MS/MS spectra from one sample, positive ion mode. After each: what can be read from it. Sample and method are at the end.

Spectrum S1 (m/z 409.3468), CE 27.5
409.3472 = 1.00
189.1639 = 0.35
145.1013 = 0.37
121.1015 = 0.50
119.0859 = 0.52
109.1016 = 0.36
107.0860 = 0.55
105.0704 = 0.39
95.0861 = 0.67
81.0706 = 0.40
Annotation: Composition C29H45O+; not identified further.
Fragment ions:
409.3472 C29H45O+ (precursor)
189.1639 C14H21+
145.1013 C11H13+
121.1015 C9H13+
119.0859 C9H11+
109.1016 C8H13+
107.0860 C8H11+
105.0704 C8H9+
95.0861 C7H11+
81.0706 C6H9+

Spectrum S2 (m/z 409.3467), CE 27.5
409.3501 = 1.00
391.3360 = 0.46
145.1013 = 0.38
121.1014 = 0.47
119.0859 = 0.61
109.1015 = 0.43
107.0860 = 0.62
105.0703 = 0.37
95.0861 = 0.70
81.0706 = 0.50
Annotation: Not annotated.

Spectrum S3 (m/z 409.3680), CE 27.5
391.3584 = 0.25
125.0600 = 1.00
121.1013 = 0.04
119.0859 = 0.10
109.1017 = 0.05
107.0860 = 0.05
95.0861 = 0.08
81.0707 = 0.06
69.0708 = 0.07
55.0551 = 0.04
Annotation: Best ion formula, uncertain: C26H49O3+.
Fragment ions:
391.3584 C26H47O2+ (H2O lost)
125.0600 C7H9O2+
121.1013 C9H13+
119.0859 C9H11+
109.1017 C8H13+
107.0860 C8H11+
95.0861 C7H11+
81.0707 C6H9+
69.0708 C5H9+
55.0551 C4H7+

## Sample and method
Study organism: Osmanthus fragrans
Mass spectrometer: Q Exactive
Project: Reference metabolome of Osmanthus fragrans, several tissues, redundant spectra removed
